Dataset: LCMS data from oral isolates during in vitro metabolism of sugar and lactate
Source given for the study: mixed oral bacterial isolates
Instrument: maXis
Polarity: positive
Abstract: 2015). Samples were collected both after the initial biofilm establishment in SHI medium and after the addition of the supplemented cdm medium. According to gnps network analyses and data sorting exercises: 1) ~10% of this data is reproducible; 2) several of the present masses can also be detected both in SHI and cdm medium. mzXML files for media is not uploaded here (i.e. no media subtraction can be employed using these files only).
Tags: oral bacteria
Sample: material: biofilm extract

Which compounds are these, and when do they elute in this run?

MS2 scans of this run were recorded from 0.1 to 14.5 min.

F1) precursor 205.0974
91.053	12	C7H7+
115.054	16	C9H7+ (C2H6N2O2 lost)
118.065	46	C8H8N+ (piece *c1c[nH]c2ccccc12)
132.080	15	C9H10N+ (piece *Cc1c[nH]c2ccccc12)
143.071	28
144.080	25	C10H10N+ (CH3NO2 lost)
146.060	78	C9H8NO+ (C2H5NO lost)
159.090	15	C10H11N2+ tryptophan immonium
188.070	100	C11H10NO2+ (NH3 lost)
189.072	27
F2) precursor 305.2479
105.068	13	C8H9+
145.102	17	C11H13+
157.101	16	C12H13+
171.117	19
175.144	19
189.122	14
269.224	32	C20H29+ (2 H2O lost)
287.236	100	C20H31O+ (H2O lost)
288.242	25
305.246	40	C20H33O2+ (precursor)
F3) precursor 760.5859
98.980	9
151.137	9
184.073	100
322.099	9
335.245	14
336.261	9	C17H39NO3P+
440.149	9
756.581	10
758.556	18
760.586	31	C42H83NO8P+ (precursor)
F4) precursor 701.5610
184.074	100
243.122	12
248.128	13	C14H18NO3+
394.310	13
395.304	18
507.743	13
563.509	13
644.024	17
699.448	16
701.560	23	C39H78N2O6P+ (precursor)
F5) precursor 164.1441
106.067	11
134.096	37	C9H12N+ (C2H6 lost)
135.103	51
136.074	10
136.109	14
138.092	11
147.103	12
149.121	15
162.127	15
164.143	100	C11H18N+ (precursor)
F6) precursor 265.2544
95.087	11	C7H11+
109.100	14	C8H13+
111.117	13	C8H15+
135.118	33	C10H15+
149.131	21	C11H17+
153.127	11	C10H17O+
219.213	11
247.241	63	C18H31+ (H2O lost)
248.246	24
265.253	100	C18H33O+ (precursor)
F7) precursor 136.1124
91.055	9	C7H7+ (C2H7N lost)
92.049	10	C6H6N+ (C3H8 lost)
93.071	10	C7H9+ (C2H5N lost)
97.015	8
117.041	12
120.081	21	C8H10N+ (CH4 lost)
121.088	30
122.092	20
134.097	27
136.112	100	C9H14N+ (precursor)
F8) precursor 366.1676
130.159	12	C8H20N+
143.117	11	C7H15N2O+
177.168	4
194.010	13	C9H8NS2+
199.180	100	C11H23N2O+
200.180	18
201.182	4
237.014	44	C10H9N2OS2+
238.009	5	C9H8N3OS2+
318.133	4
F9) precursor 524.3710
125.001	18	C2H6O4P+
184.072	100	C5H15NO4P+
185.072	7
209.114	6
219.119	7
243.961	8
308.911	7
341.323	8	C25H41+
464.000	7
524.365	29	C26H55NO7P+ (precursor)
F10) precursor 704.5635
124.999	19	C2H6O4P+
174.085	12
184.073	100
185.073	21
337.283	17	C18H42O3P+
393.053	17
553.227	12
563.536	66	C37H71O3+
564.533	26	C36H70NO3+
704.563	25	C39H79NO7P+ (precursor)

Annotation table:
F1 (205.0974): C11H12N2O2, seen as [M+H]+. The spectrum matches Tryptophan, NC(Cc1c[nH]c2ccccc12)C(=O)O (MSI level 2). Elutes at 1.1 min.
F2 (305.2479): Ion formula C20H33O2+; adduct and structure open. Elutes at 10.0 min.
Candidates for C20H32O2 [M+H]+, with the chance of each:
- 7% mestanolone, CC12CCC(=O)CC1CCC1C2CCC2(C)C1CCC2(C)O
- 4% Drostanolone, CC1CC2(C)C(CCC3C4CCC(O)C4(C)CCC32)CC1=O
- 89% something else
F3 (760.5859): phosphatidylcholine; PC 34:1; C42H82NO8P; [M+H]+. Sum composition; the individual chains are not resolved. Elutes at 12.2 min.
F4 (701.5610): Fragments are those of a sphingomyelin. Mass fits SM 34:2;O2, C39H77N2O6P, as [M+H]+. Elutes at 10.4 min.
F5 (164.1441): C11H18N+; most likely C11H17N as [M+H]+. No structure assigned. Elutes at 12.4 min.
F6 (265.2544): Ion formula C18H33O+; adduct and structure open. Elutes at 11.9 min.
F7 (136.1124): Ion formula C9H14N+; adduct and structure open. Elutes at 11.3 min.
F8 (366.1676): C18H28N3OS2+; most likely C18H27N3OS2 as [M+H]+. No structure assigned. Elutes at 9.5 min.
F9 (524.3710): Ion formula C26H55NO7P+; adduct and structure open. Elutes at 10.0 min.
F10 (704.5635): [M+H]+ of PC O-31:1, C39H78NO7P (rule-based lipid annotation). Elutes at 12.1 min.
